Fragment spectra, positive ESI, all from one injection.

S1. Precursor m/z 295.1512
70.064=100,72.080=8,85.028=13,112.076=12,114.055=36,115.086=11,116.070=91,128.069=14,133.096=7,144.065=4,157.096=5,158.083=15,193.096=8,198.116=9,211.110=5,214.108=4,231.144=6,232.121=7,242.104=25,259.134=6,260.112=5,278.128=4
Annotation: Ion C11H23N2O7+, likely [M+H]+ of C11H22N2O7; structure open. RT 441 s.
Peak assignments: 260.112 C11H18NO6+ (loss of H2O + NH3); 214.108 C10H16NO4+ (loss of CH7NO3); 193.096 C10H13N2O2+ (loss of CH10O5); 157.096 C7H13N2O2+ (loss of C4H10O5); 144.065 C6H10NO3+ (loss of C5H13NO4); 133.096 C5H13N2O2+ (loss of C6H10O5); 128.069 C6H10NO2+ (loss of C5H13NO5); 116.070 C5H10NO2+ (loss of C6H13NO5); 115.086 C5H11N2O+ (loss of C6H12O6); 114.055 C5H8NO2+ (loss of C6H15NO5); 112.076 C6H10NO+ (loss of C5H13NO6); 85.028 C4H5O2+; 72.080 C4H10N+; 70.064 C4H8N+

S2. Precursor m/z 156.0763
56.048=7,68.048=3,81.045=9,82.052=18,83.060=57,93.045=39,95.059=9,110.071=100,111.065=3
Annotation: [M+H]+, C6H9N3O2, NC(Cc1c[nH]cn1)C(=O)O, histidine [level 2]. Belongs to Organic acids and derivatives > Carboxylic acids and derivatives. RT 422 s.
Peak assignments: 110.071 C5H8N3+ histidine immonium; 95.059 C5H7N2+ (loss of CH3NO2); 93.045 C5H5N2+ (loss of CH5NO2); 83.060 C4H7N2+ (loss of C2H3NO2); 81.045 C4H5N2+ (loss of C2H5NO2); 68.048 C4H6N+ (loss of C2H4N2O2); 56.048 C3H6N+ (loss of C3H4N2O2)

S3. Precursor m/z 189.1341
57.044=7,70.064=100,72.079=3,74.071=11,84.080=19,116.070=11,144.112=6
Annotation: Ion C7H17N4O2+, likely [M+H]+ of C7H16N4O2; structure open. Class: Carboxylic acids and derivatives. RT 477 s.
Peak assignments: 144.112 C6H14N3O+ (loss of CH3NO); 116.070 C5H10NO2+ (loss of C2H7N3); 84.080 C5H10N+ (loss of C2H7N3O2); 70.064 C4H8N+ (loss of C3H9N3O2); 57.044 C2H5N2+ (loss of C5H12N2O2)
Ranked candidates for C7H16N4O2 [M+H]+: N(5)-methyl-arginine, CN(CCCC(N)C(=O)O)C(=N)N, p=11%; none of these, p=89%

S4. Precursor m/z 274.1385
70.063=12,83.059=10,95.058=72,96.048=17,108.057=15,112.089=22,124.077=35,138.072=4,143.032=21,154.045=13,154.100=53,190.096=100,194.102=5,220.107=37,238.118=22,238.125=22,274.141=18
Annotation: Ion C11H20N3O5+, likely [M+H]+ of C11H19N3O5; structure open. RT 421 s.
Peak assignments: 274.141 C11H20N3O5+ precursor; 238.118 C11H16N3O3+ (loss of 2 H2O); 220.107 C11H14N3O2+ (loss of 3 H2O); 194.102 C7H16NO5+ (loss of C4H4N2); 190.096 C10H12N3O+ (loss of CH8O4); 83.059 C4H7N2+ (loss of C7H13NO5); 70.063 C4H8N+

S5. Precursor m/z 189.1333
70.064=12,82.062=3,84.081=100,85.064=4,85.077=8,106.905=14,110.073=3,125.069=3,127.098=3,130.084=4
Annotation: Composition C7H17N4O2+; not identified further. Class: Carboxylic acids and derivatives. RT 473 s.
Peak assignments: 85.077 C4H9N2+ (loss of C3H8N2O2); 84.081 C5H10N+ (loss of C2H7N3O2); 70.064 C4H8N+ (loss of C3H9N3O2)

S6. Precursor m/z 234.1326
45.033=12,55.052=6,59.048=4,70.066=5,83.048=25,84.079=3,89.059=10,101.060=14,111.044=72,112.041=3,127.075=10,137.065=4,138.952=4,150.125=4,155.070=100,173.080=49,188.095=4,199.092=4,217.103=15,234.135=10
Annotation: Ion formula probably C10H20NO5+. RT 461 s.
Peak assignments: 234.135 C10H20NO5+ precursor; 173.080 C8H13O4+ (loss of C2H7NO); 155.070 C8H11O3+ (loss of C2H9NO2); 127.075 C7H11O2+ (loss of C3H9NO3); 111.044 C6H7O2+ (loss of C4H13NO3); 101.060 C5H9O2+ (loss of C5H11NO3); 89.059 C4H9O2+ (loss of C6H11NO3); 83.048 C5H7O+ (loss of C5H13NO4); 70.066 C4H8N+ (loss of C6H12O5); 59.048 C3H7O+ (loss of C7H13NO4); 55.052 C4H7+ (loss of C6H13NO5); 45.033 C2H5O+ (loss of C8H15NO4)

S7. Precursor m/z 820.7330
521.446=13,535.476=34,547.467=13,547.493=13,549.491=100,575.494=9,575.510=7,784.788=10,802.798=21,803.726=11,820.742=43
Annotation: triacylglycerol; TG 48:2; C51H94O6; [M+NH4]+. RT 579 s.
Peak assignments: 820.742 C51H98NO6+ precursor; 549.491 C35H65O4+; 547.493 C32H67O6+; 547.467 C35H63O4+

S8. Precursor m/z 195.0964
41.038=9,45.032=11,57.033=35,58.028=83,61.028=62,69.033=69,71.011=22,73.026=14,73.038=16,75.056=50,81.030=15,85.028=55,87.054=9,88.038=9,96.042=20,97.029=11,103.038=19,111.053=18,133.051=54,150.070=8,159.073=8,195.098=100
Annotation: Ion C6H15N2O5+, likely [M+H]+ of C6H14N2O5; structure open. RT 469 s.
Peak assignments: 195.098 C6H15N2O5+ precursor; 103.038 C4H7O3+ (loss of C2H8N2O2); 97.029 C5H5O2+ (loss of CH10N2O3); 96.042 C5H6NO+ (loss of CH9NO4); 88.038 C3H6NO2+ (loss of C3H9NO3); 87.054 C3H7N2O+ (loss of C3H8O4); 85.028 C4H5O2+ (loss of C2H10N2O3); 75.056 C2H7N2O+ (loss of C4H8O4); 73.038 C2H5N2O+ (loss of C4H10O4); 73.026 C3H5O2+ (loss of C3H10N2O3); 71.011 C3H3O2+ (loss of C3H12N2O3); 69.033 C4H5O+ (loss of C2H10N2O4); 61.028 C2H5O2+ (loss of C4H10N2O3); 58.028 C2H4NO+ (loss of C4H11NO4); 57.033 C3H5O+ (loss of C3H10N2O4); 45.032 C2H5O+ (loss of C4H10N2O4); 41.038 C3H5+ (loss of C3H10N2O5)

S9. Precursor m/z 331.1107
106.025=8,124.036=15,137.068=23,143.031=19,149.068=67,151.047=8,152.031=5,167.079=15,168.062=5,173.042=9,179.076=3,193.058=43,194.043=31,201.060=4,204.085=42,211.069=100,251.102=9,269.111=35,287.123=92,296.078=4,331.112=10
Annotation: Ion C11H20N2NaO8+, likely [M+Na]+ of C11H20N2O8; structure open. Class: Carboxylic acids and derivatives. RT 380 s.
Peak assignments: 331.112 C11H20N2NaO8+ precursor; 287.123 C10H20N2NaO6+ (loss of CO2); 269.111 C10H18N2NaO5+ (loss of CH2O3); 251.102 C10H16N2NaO4+ (loss of CH4O4); 201.060 C5H13O8+ (loss of C6H7N2Na); 168.062 C6H11NNaO3+ (loss of C5H9NO5); 167.079 C6H12N2NaO2+ (loss of C5H8O6); 152.031 C5H7NNaO3+ (loss of C6H13NO5); 151.047 C5H8N2NaO2+ (loss of C6H12O6); 149.068 C6H10N2NaO+ (loss of C5H10O7); 137.068 C5H10N2NaO+ (loss of C6H10O7); 124.036 C4H7NNaO2+; 106.025 C4H5NNaO+
Ranked candidates for C11H20N2O8 [M+Na]+: NC(=O)CCC(NC(C=O)C(O)C(O)C(O)CO)C(=O)O (in silico), p=18%; none of these, p=82%

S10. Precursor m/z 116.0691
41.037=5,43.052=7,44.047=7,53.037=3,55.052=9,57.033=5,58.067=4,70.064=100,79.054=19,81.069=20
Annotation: Composition C5H10NO2+; not identified further. RT 469 s.
Peak assignments: 70.064 C4H8N+ (loss of CH2O2); 57.033 C3H5O+ (loss of C2H5NO); 41.037 C3H5+ (loss of C2H5NO2)

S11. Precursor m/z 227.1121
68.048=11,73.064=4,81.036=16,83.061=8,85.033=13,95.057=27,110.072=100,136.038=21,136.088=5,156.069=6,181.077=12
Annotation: Ion C9H15N4O3+, likely [M+H]+ of C9H14N4O3; structure open. RT 383 s.
Peak assignments: 136.088 C7H10N3+ (loss of C2H5NO3); 136.038 C7H6NO2+ (loss of C2H9N3O); 110.072 C5H8N3+ (loss of C4H7NO3); 83.061 C4H7N2+ (loss of C5H8N2O3); 68.048 C4H6N+ (loss of C5H9N3O3)
Ranked candidates for C9H14N4O3 [M+H]+: Carnosine, NCCC(=O)NC(Cc1cnc[nH]1)C(=O)O, p=33%; Alanylhistidine, CC(N)C(=O)NC(Cc1cnc[nH]1)C(=O)O, p=11%; CC(NC(=O)C(N)Cc1cnc[nH]1)C(=O)O, p=3%; 2-(ethylcarbamoylamino)-3-(1H-imidazol-5-yl)propanoic acid, CCNC(=O)NC(Cc1cnc[nH]1)C(=O)O, p=3%; none of these, p=50%

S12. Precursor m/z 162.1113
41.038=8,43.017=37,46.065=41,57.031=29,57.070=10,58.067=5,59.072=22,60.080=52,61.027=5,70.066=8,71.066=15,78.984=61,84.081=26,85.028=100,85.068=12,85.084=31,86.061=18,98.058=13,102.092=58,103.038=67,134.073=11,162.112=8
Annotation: Composition C7H16NO3+; not identified further. RT 499 s.
Peak assignments: 162.112 C7H16NO3+ precursor; 103.038 C4H7O3+ (loss of C3H9N); 102.092 C5H12NO+ (loss of C2H4O2); 98.058 C5H8NO+ (loss of C2H8O2); 86.061 C4H8NO+ (loss of C3H8O2); 85.028 C4H5O2+ (loss of C3H11NO); 84.081 C5H10N+ (loss of C2H6O3); 70.066 C4H8N+ (loss of C3H8O3); 61.027 C2H5O2+ (loss of C5H11NO); 60.080 C3H10N+ (loss of C4H6O3); 58.067 C3H8N+ (loss of C4H8O3); 57.070 C4H9+ (loss of C3H7NO3); 46.065 C2H8N+ (loss of C5H8O3); 43.017 C2H3O+ (loss of C5H13NO2); 41.038 C3H5+ (loss of C4H11NO3)

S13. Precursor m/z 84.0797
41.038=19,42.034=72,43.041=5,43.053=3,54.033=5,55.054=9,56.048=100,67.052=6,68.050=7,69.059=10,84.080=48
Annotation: Composition C5H10N+; not identified further. May be an in-source fragment. RT 493 s.
Peak assignments: 84.080 C5H10N+ precursor; 68.050 C4H6N+ (loss of CH4); 56.048 C3H6N+ (loss of C2H4); 55.054 C4H7+ (loss of CH3N); 54.033 C3H4N+ (loss of C2H6); 42.034 C2H4N+ (loss of C3H6); 41.038 C3H5+ (loss of C2H5N)

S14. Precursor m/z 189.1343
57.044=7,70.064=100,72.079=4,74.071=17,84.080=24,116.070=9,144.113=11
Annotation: Ion C7H17N4O2+, likely [M+H]+ of C7H16N4O2; structure open. Class: Carboxylic acids and derivatives. RT 479 s.
Peak assignments: 144.113 C6H14N3O+ (loss of CH3NO); 116.070 C5H10NO2+ (loss of C2H7N3); 84.080 C5H10N+ (loss of C2H7N3O2); 70.064 C4H8N+ (loss of C3H9N3O2); 57.044 C2H5N2+ (loss of C5H12N2O2)
Ranked candidates for C7H16N4O2 [M+H]+: N(5)-methyl-arginine, CN(CCCC(N)C(=O)O)C(=N)N, p=11%; none of these, p=89%

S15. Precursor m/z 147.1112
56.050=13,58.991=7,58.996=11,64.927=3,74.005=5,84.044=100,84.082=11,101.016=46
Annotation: Composition C6H15N2O2+; not identified further. RT 435 s.
Peak assignments: 84.082 C5H10N+ (loss of CH5NO2); 84.044 C4H6NO+ (loss of C2H9NO); 56.050 C3H6N+ (loss of C3H9NO2)

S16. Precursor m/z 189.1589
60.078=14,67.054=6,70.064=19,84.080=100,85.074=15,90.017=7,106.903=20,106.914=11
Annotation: Composition C9H21N2O2+; not identified further. RT 422 s.
Peak assignments: 85.074 C4H9N2+ (loss of C5H12O2); 84.080 C5H10N+ (loss of C4H11NO2); 70.064 C4H8N+ (loss of C5H13NO2); 67.054 C5H7+ (loss of C4H14N2O2)

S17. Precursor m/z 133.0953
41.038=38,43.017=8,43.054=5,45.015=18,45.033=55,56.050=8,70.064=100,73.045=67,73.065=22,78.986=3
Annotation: Ion C5H13N2O2+, likely [M+H]+ of C5H12N2O2; structure open. Class: Carboxylic acids and derivatives. RT 467 s.
Peak assignments: 73.065 C4H9O+ (loss of CH4N2O); 70.064 C4H8N+ (loss of CH5NO2); 56.050 C3H6N+ (loss of C2H7NO2); 45.033 C2H5O+ (loss of C3H8N2O); 43.054 C3H7+ (loss of C2H6N2O2); 43.017 C2H3O+ (loss of C3H10N2O); 41.038 C3H5+ (loss of C2H8N2O2)
Ranked candidates for C5H12N2O2 [M+H]+: Ornithine, NCCCC(N)C(=O)O, p=26%; none of these, p=74%

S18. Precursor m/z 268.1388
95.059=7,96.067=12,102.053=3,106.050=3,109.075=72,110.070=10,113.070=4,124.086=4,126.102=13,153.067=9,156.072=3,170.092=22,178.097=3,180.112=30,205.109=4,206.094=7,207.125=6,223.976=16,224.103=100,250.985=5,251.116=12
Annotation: Composition C11H18N5O3+; not identified further. This ion alone may not settle the call. RT 397 s.
Peak assignments: 224.103 C10H14N3O3+ (loss of CH4N2); 207.125 C10H15N4O+ (loss of CH3NO2); 205.109 C10H13N4O+ (loss of CH5NO2); 180.112 C9H14N3O+ (loss of C2H4N2O2); 170.092 C7H12N3O2+ (loss of C4H6N2O); 126.102 C6H12N3+ (loss of C5H6N2O3); 124.086 C6H10N3+ (loss of C5H8N2O3); 113.070 C5H9N2O+ (loss of C6H9N3O2); 110.070 C5H8N3+ (loss of C6H10N2O3); 109.075 C6H9N2+ (loss of C5H9N3O3); 95.059 C5H7N2+ (loss of C6H11N3O3)

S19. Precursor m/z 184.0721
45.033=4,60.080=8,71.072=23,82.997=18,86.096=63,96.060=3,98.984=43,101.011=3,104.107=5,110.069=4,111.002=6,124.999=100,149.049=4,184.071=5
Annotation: Composition C5H15NO4P+; not identified further. RT 456 s.
Peak assignments: 184.071 C5H15NO4P+ precursor; 124.999 C2H6O4P+ (loss of C3H9N); 104.107 C5H14NO+ (loss of HPO3); 98.984 H4O4P+ (loss of C5H11N); 86.096 C5H12N+ (loss of H3PO4); 60.080 C3H10N+ (loss of C2H5O4P); 45.033 C2H5O+ (loss of C3H10NO3P)

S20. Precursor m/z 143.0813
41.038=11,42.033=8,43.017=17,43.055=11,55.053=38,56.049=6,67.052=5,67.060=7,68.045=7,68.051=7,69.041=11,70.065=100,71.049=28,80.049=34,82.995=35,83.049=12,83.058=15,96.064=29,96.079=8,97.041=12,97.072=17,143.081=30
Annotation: Composition C6H11N2O2+; not identified further. RT 497 s.
Peak assignments: 143.081 C6H11N2O2+ precursor; 97.041 C4H5N2O+ (loss of C2H6O); 83.049 C5H7O+ (loss of CH4N2O); 80.049 C5H6N+ (loss of CH5NO2); 71.049 C4H7O+ (loss of C2H4N2O); 70.065 C4H8N+ (loss of C2H3NO2); 56.049 C3H6N+ (loss of C3H5NO2); 55.053 C4H7+ (loss of C2H4N2O2); 43.055 C3H7+ (loss of C3H4N2O2); 43.017 C2H3O+ (loss of C4H8N2O); 42.033 C2H4N+ (loss of C4H7NO2); 41.038 C3H5+ (loss of C3H6N2O2)

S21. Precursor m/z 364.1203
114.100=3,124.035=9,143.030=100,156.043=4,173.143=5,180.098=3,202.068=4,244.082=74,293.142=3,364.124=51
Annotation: Ion C12H23NNaO10+, likely [M+Na]+ of C12H23NO10; structure open. RT 402 s.
Peak assignments: 364.124 C12H23NNaO10+ precursor; 244.082 C10H14NO6+ (loss of C2H9NaO4); 202.068 C6H13NNaO5+ (loss of C6H10O5); 156.043 C10H6NO+; 143.030 C4H8NaO4+; 124.035 C4H7NNaO2+

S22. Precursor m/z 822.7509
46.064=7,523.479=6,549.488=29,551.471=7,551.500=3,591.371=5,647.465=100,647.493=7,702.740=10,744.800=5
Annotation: Level 3: TG 48:1 | C51H96O6 | [M+NH4]+. RT 578 s.
Peak assignments: 702.740 C48H96NO+ (loss of C3H4O5); 551.471 C34H63O5+; 549.488 C35H65O4+; 46.064 C2H8N+

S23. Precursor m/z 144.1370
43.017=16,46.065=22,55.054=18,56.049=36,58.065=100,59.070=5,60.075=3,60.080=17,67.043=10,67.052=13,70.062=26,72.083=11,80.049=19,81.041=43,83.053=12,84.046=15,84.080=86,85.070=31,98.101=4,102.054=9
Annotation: Composition C8H18NO+; not identified further. RT 499 s.
Peak assignments: 84.080 C5H10N+ (loss of C3H8O); 60.080 C3H10N+ (loss of C5H8O); 58.065 C3H8N+ (loss of C5H10O); 56.049 C3H6N+ (loss of C5H12O); 55.054 C4H7+ (loss of C4H11NO); 46.065 C2H8N+ (loss of C6H10O); 43.017 C2H3O+ (loss of C6H15N)
Ranked candidates for C8H17NO [M+H]+: Hygroline, CC(O)CC1CCCN1C, p=13%; none of these, p=87%

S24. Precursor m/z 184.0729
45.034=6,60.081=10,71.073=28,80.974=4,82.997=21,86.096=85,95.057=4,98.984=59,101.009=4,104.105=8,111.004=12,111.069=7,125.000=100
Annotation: Composition C5H15NO4P+; not identified further. RT 461 s.
Peak assignments: 125.000 C2H6O4P+ (loss of C3H9N); 104.105 C5H14NO+ (loss of HPO3); 98.984 H4O4P+ (loss of C5H11N); 86.096 C5H12N+ (loss of H3PO4); 60.081 C3H10N+ (loss of C2H5O4P); 45.034 C2H5O+ (loss of C3H10NO3P)

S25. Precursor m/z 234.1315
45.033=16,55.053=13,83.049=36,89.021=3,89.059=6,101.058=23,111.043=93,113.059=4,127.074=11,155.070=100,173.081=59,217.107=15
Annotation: Ion formula probably C10H20NO5+. RT 463 s.
Peak assignments: 217.107 C10H17O5+ (loss of NH3); 173.081 C8H13O4+ (loss of C2H7NO); 155.070 C8H11O3+ (loss of C2H9NO2); 127.074 C7H11O2+ (loss of C3H9NO3); 111.043 C6H7O2+ (loss of C4H13NO3); 101.058 C5H9O2+ (loss of C5H11NO3); 89.059 C4H9O2+ (loss of C6H11NO3); 83.049 C5H7O+ (loss of C5H13NO4); 55.053 C4H7+ (loss of C6H13NO5); 45.033 C2H5O+ (loss of C8H15NO4)

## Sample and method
Preparation in this study: UPLC-QTOF-MS of vinegar, positive mode.
Study design: Metabolites in vinegar were profiled by UPLC-QTOF-MS.
Run type: pooled QC
Method: positive mode UPLC-QTOF
Title: Analysis of metabolites in vinegar using UPLC-Qtof-MS
